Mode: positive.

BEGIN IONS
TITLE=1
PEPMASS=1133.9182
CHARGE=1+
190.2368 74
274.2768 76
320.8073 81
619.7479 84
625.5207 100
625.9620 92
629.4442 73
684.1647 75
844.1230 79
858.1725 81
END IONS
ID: Not annotated. RT = 19.5 min Collision energy 30.

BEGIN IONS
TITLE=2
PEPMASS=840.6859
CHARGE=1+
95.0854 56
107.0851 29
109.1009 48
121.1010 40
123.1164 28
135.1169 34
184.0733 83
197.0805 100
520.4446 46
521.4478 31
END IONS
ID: The ion is best explained as C49H95NO7P+. RT = 19.5 min Collision energy 30.
Peak assignments: 95.0854 C7H11+; 107.0851 C8H11+; 109.1009 C8H13+; 121.1010 C9H13+; 123.1164 C9H15+; 135.1169 C10H15+; 184.0733 C5H15NO4P+; 197.0805 C10H13O4+

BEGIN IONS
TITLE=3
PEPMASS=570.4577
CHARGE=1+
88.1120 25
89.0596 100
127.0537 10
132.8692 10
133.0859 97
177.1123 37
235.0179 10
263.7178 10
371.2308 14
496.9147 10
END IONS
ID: The ion is C29H64NO9+. Class: Organooxygen compounds. RT = 19.5 min Collision energy 30.
Peak assignments: 89.0596 C4H9O2+; 127.0537 C10H7+; 133.0859 C6H13O3+; 177.1123 C8H17O4+

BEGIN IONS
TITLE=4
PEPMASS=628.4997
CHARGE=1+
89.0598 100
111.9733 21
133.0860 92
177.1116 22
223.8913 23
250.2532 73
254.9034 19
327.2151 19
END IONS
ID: The ion is C32H70NO10+. Class: Organooxygen compounds. RT = 19.6 min Collision energy 30.
Peak assignments: 89.0598 C4H9O2+; 133.0860 C6H13O3+; 177.1116 C8H17O4+; 250.2532 C17H32N+; 327.2151 C18H31O5+

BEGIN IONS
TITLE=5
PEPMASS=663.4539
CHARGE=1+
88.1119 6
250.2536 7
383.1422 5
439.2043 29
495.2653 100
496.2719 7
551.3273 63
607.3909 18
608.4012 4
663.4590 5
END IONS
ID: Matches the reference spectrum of Tris(2,4-di-tert-butylphenyl)phosphate. Formula C42H63O4P, ion [M+H]+, structure CC(C)(C)c1ccc(OP(=O)(Oc2ccc(C(C)(C)C)cc2C(C)(C)C)Oc2ccc(C(C)(C)C)cc2C(C)(C)C)c(C(C)(C)C)c1. A positional isomer or stereoisomer could give the same spectrum. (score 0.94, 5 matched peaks). RT = 19.6 min Collision energy 30.
Peak assignments: 495.2653 C30H40O4P+; 551.3273 C34H48O4P+; 607.3909 C38H56O4P+; 663.4590 C42H64O4P+ precursor

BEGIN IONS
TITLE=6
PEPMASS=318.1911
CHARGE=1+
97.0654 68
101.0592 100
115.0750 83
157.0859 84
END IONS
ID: The ion is C15H28NO6+. RT = 19.6 min Collision energy 30.
Peak assignments: 97.0654 C6H9O+; 101.0592 C5H9O2+; 115.0750 C6H11O2+; 157.0859 C8H13O3+

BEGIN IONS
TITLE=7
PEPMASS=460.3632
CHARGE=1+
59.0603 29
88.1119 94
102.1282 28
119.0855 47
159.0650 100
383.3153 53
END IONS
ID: The ion is C25H50NO6+. RT = 19.6 min Collision energy 30.
Peak assignments: 119.0855 C9H11+; 159.0650 C7H11O4+; 383.3153 C23H43O4+

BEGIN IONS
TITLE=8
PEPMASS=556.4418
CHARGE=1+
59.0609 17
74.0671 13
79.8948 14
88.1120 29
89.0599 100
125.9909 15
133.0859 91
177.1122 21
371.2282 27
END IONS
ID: The ion is C28H62NO9+. RT = 19.6 min Collision energy 30.
Peak assignments: 89.0599 C4H9O2+; 133.0859 C6H13O3+; 177.1122 C8H17O4+

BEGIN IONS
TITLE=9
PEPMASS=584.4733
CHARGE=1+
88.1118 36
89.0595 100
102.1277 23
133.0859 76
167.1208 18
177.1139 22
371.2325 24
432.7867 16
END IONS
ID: The ion is C30H66NO9+. RT = 19.6 min Collision energy 30.
Peak assignments: 89.0595 C4H9O2+; 133.0859 C6H13O3+; 177.1139 C11H15NO+•

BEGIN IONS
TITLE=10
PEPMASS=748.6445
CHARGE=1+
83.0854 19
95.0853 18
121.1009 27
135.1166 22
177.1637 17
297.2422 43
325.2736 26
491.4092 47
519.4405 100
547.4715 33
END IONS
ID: Level 3: TG 43:3 | C46H82O6 | [M+NH4]+. Only the total of carbons and double bonds is known. RT = 19.6 min Collision energy 30.
Peak assignments: 83.0854 C6H11+; 95.0853 C7H11+; 121.1009 C9H13+; 135.1166 C10H15+; 177.1637 C13H21+; 297.2422 C18H33O3+; 325.2736 C20H37O3+; 491.4092 C31H55O4+; 519.4405 C33H59O4+; 547.4715 C35H63O4+

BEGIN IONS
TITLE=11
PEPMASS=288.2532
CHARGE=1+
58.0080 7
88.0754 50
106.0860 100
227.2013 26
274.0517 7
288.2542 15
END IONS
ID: Lauryl diethanolamide, CCCCCCCCCCCC(=O)N(CCO)CCO or a close isomer (C16H33NO3, [M+H]+). RT = 19.6 min Collision energy 30.
Chance of each structure for C16H33NO3 [M+H]+: 0.16 Lauryl diethanolamide, CCCCCCCCCCCC(=O)N(CCO)CCO; 0.84 other
Peak assignments: 88.0754 C4H10NO+; 106.0860 C4H12NO2+; 288.2542 C16H34NO3+ precursor

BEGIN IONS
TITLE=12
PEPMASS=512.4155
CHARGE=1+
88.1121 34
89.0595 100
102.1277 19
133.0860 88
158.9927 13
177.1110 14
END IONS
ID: The ion is C26H58NO8+. Class: Organooxygen compounds. RT = 19.6 min Collision energy 30.
Peak assignments: 89.0595 C4H9O2+; 133.0860 C6H13O3+; 177.1110 C8H17O4+

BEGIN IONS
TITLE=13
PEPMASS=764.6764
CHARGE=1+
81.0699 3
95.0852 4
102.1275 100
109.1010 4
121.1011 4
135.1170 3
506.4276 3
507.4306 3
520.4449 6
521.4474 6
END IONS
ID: The ion is C47H90NO6+. RT = 19.6 min Collision energy 30.

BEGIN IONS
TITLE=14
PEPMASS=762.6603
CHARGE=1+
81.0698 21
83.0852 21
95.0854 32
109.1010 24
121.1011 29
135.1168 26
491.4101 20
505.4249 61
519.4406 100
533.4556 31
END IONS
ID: triacylglycerol; TG 44:3; C47H84O6; [M+NH4]+. Only the total of carbons and double bonds is known. RT = 19.6 min Collision energy 30.
Peak assignments: 81.0698 C6H9+; 83.0852 C6H11+; 95.0854 C7H11+; 109.1010 C8H13+; 121.1011 C9H13+; 135.1168 C10H15+; 491.4101 C31H55O4+; 505.4249 C32H57O4+; 519.4406 C33H59O4+; 533.4556 C34H61O4+

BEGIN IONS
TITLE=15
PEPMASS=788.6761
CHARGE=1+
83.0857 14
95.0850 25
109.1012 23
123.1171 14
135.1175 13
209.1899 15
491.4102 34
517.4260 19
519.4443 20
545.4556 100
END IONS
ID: [M+NH4]+ of TG 46:4, C49H86O6 (rule-based lipid annotation). RT = 19.6 min Collision energy 30.
Peak assignments: 83.0857 C6H11+; 95.0850 C7H11+; 109.1012 C8H13+; 123.1171 C9H15+; 135.1175 C10H15+; 209.1899 C14H25O+; 545.4556 C35H61O4+

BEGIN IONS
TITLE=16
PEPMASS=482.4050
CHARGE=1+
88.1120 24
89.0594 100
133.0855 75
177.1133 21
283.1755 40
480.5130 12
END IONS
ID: The ion is C25H56NO7+. RT = 19.6 min Collision energy 30.
Peak assignments: 283.1755 C12H27O7+

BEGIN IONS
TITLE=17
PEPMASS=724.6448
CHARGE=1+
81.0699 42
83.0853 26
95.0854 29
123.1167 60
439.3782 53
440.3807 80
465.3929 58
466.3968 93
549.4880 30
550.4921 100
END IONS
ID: triacylglycerol; TG 41:1; C44H82O6; [M+NH4]+. RT = 19.6 min Collision energy 30.
Peak assignments: 81.0699 C6H9+; 83.0853 C6H11+; 95.0854 C7H11+; 123.1167 C9H15+; 439.3782 C27H51O4+; 465.3929 C29H53O4+; 549.4880 C35H65O4+

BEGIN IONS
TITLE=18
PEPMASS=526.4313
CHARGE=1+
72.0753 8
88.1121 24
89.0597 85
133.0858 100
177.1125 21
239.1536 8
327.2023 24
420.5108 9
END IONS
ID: The ion is C27H60NO8+. Class: Organooxygen compounds. RT = 19.6 min Collision energy 30.

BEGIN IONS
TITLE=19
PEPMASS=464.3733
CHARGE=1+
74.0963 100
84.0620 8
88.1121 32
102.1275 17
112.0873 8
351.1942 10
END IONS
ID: The ion is C28H50NO4+. RT = 19.6 min Collision energy 30.
Peak assignments: 74.0963 C4H12N+; 88.1121 C5H14N+; 102.1275 C6H16N+

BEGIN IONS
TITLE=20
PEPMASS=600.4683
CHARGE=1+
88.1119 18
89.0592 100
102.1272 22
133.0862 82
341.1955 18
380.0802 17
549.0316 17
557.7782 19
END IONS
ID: The ion is C30H66NO10+. Class: Organooxygen compounds. RT = 19.6 min Collision energy 30.
Peak assignments: 89.0592 C4H9O2+; 133.0862 C6H13O3+

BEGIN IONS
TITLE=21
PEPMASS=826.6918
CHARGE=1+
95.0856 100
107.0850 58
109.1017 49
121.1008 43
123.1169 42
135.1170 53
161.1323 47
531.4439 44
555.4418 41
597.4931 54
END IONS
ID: The ion is C52H92NO6+. RT = 19.6 min Collision energy 30.
Peak assignments: 95.0856 C7H11+; 107.0850 C8H11+; 109.1017 C8H13+; 121.1008 C9H13+; 123.1169 C9H15+; 135.1170 C10H15+; 161.1323 C12H17+

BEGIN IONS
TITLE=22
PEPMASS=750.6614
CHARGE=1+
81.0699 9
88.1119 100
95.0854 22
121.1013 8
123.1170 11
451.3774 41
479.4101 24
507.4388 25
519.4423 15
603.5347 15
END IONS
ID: The ion is C46H88NO6+. RT = 19.6 min Collision energy 30.
Peak assignments: 81.0699 C6H9+; 95.0854 C7H11+; 121.1013 C9H13+; 123.1170 C9H15+; 451.3774 C28H51O4+; 479.4101 C30H55O4+; 507.4388 C32H59O4+; 603.5347 C39H71O4+

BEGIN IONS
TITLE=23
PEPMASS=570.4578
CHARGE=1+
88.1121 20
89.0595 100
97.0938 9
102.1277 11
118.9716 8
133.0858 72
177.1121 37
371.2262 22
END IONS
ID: Likely formula C29H60O9 ([M+NH4]+, ion C29H64NO9+). Class: Organooxygen compounds. RT = 19.6 min Collision energy 30.
Chance of each structure for C29H60O9 [M+NH4]+: 0.26 CCCCCCCCCCCC(C)OCCOCCOCCOCCOCCOCCOCCOCCO; 0.14 CCCCCCCCCCCCCOCCOCCOCCOCCOCCOCCOCCOCCO; 0.04 CCCCCCCCCCC(CC)OCCOCCOCCOCCOCCOCCOCCOCCO (in silico); 0.03 CCCCCCC(CCCCCC)OCCOCCOCCOCCOCCOCCOCCOCCO (in silico); 0.53 other
Peak assignments: 89.0595 C4H9O2+; 133.0858 C6H13O3+; 177.1121 C8H17O4+; 371.2262 C16H35O9+

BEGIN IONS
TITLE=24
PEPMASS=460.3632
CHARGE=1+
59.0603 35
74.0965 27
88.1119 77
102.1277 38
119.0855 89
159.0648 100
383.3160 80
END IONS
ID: The ion is C25H50NO6+. RT = 19.7 min Collision energy 30.
Peak assignments: 119.0855 C9H11+; 159.0648 C7H11O4+; 383.3160 C23H43O4+

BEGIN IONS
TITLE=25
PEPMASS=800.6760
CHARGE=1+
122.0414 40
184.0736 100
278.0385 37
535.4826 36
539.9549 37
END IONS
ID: No confident match or formula. RT = 19.7 min Collision energy 30.

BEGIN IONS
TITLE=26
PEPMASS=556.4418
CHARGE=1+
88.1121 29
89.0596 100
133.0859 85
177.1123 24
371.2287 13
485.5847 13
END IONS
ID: The ion is C28H62NO9+. RT = 19.7 min Collision energy 30.
Peak assignments: 89.0596 C4H9O2+; 133.0859 C6H13O3+; 177.1123 C8H17O4+

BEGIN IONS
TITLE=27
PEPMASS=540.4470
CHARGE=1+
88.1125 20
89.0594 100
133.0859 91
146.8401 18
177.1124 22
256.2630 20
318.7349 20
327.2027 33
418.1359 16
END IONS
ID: The ion is C28H62NO8+. Class: Organooxygen compounds. RT = 19.7 min Collision energy 30.
Peak assignments: 256.2630 C16H34NO+

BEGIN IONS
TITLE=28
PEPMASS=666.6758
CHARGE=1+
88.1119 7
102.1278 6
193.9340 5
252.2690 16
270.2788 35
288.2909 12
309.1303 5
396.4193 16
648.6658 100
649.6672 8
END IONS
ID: Likely formula C43H87NO3 ([M+H]+, ion C43H88NO3+). RT = 19.7 min Collision energy 30.
Peak assignments: 88.1119 C5H14N+; 102.1278 C6H16N+; 252.2690 C17H34N+; 270.2788 C17H36NO+; 396.4193 C26H54NO+; 648.6658 C43H86NO2+

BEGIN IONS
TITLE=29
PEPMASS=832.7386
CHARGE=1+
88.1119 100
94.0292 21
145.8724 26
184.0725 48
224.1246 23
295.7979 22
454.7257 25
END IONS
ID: Unassigned. RT = 19.7 min Collision energy 30.

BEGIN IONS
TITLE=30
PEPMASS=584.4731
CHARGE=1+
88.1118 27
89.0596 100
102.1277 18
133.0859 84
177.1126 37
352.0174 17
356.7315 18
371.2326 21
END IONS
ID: The ion is C30H66NO9+. RT = 19.7 min Collision energy 30.
Peak assignments: 89.0596 C4H9O2+; 133.0859 C6H13O3+; 177.1126 C8H17O4+

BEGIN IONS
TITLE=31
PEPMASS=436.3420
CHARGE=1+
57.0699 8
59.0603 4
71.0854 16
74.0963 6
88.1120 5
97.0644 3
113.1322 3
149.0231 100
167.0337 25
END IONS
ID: Likely formula C26H42O4 ([M+NH4]+, ion C26H46NO4+). RT = 19.7 min Collision energy 30.
Peak assignments: 57.0699 C4H9+; 71.0854 C5H11+; 149.0231 C8H5O3+; 167.0337 C8H7O4+

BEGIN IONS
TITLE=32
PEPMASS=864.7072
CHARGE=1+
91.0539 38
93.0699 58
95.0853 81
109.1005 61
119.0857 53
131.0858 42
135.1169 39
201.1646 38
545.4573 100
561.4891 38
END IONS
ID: The ion is C55H94NO6+. RT = 19.7 min Collision energy 30.
Peak assignments: 91.0539 C7H7+; 93.0699 C7H9+; 95.0853 C7H11+; 109.1005 C8H13+; 119.0857 C9H11+; 131.0858 C10H11+; 135.1169 C10H15+; 545.4573 C38H59NO+•; 561.4891 C39H63NO+•

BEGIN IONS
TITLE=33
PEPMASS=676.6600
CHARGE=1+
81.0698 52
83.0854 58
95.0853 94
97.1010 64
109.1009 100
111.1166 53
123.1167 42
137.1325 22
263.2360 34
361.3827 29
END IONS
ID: Likely formula C44H82O3 ([M+NH4]+, ion C44H86NO3+). RT = 19.7 min Collision energy 30.
Peak assignments: 81.0698 C6H9+; 83.0854 C6H11+; 95.0853 C7H11+; 97.1010 C7H13+; 109.1009 C8H13+; 111.1166 C8H15+; 123.1167 C9H15+; 137.1325 C10H17+; 263.2360 C18H31O+; 361.3827 C26H49+

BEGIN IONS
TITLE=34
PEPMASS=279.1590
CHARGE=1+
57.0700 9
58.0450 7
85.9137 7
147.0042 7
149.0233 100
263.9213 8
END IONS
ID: Likely formula C16H22O4 ([M+H]+, ion C16H23O4+). RT = 19.7 min Collision energy 30.
Chance of each structure for C16H22O4 [M+H]+: 0.30 Dibutyl phthalate, CCCCOC(=O)c1ccccc1C(=O)OCCCC; 0.15 Diisobutyl phthalate, CC(C)COC(=O)c1ccccc1C(=O)OCC(C)C; 0.55 other
Peak assignments: 57.0700 C4H9+; 149.0233 C8H5O3+

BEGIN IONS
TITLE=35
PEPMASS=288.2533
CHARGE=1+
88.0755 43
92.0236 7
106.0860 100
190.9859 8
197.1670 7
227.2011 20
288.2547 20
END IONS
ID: Lauryl diethanolamide, CCCCCCCCCCCC(=O)N(CCO)CCO or a close isomer (C16H33NO3, [M+H]+). RT = 19.7 min Collision energy 30.
Chance of each structure for C16H33NO3 [M+H]+: 0.16 Lauryl diethanolamide, CCCCCCCCCCCC(=O)N(CCO)CCO; 0.84 other
Peak assignments: 88.0755 C4H10NO+; 106.0860 C4H12NO2+; 227.2011 C14H27O2+; 288.2547 C16H34NO3+ precursor

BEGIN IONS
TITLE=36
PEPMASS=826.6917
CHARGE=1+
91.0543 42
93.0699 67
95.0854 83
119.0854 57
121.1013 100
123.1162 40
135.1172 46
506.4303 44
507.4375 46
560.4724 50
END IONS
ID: The ion is C52H92NO6+. Class: Glycerolipids. RT = 19.7 min Collision energy 30.
Peak assignments: 91.0543 C7H7+; 93.0699 C7H9+; 95.0854 C7H11+; 119.0854 C9H11+; 121.1013 C9H13+; 123.1162 C9H15+; 135.1172 C10H15+

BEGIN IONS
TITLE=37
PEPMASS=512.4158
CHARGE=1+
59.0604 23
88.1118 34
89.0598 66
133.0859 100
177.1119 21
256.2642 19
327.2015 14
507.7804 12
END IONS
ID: The ion is C26H58NO8+. RT = 19.7 min Collision energy 30.
Peak assignments: 89.0598 C4H9O2+; 133.0859 C6H13O3+; 177.1119 C8H17O4+; 327.2015 C14H31O8+

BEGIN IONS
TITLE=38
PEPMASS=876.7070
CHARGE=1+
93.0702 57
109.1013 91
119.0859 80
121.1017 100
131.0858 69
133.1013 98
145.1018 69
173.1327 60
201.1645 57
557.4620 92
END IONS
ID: Likely formula C56H90O6 ([M+NH4]+, ion C56H94NO6+). RT = 19.7 min Collision energy 30.
Peak assignments: 93.0702 C7H9+; 109.1013 C8H13+; 119.0859 C9H11+; 121.1017 C9H13+; 131.0858 C10H11+; 133.1013 C10H13+; 145.1018 C11H13+; 173.1327 C13H17+

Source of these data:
Organism: Caenorhabditis elegans
Acquired on: Thermo Orbitrap ID-X Tribrid
Method: positive mode lipidomics, C18
Genotype: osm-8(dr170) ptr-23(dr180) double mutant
Medium: NGM plates with OP50, 51 mM NaCl
Material: whole worms (day 1 adults)
Time: day 1 adult
This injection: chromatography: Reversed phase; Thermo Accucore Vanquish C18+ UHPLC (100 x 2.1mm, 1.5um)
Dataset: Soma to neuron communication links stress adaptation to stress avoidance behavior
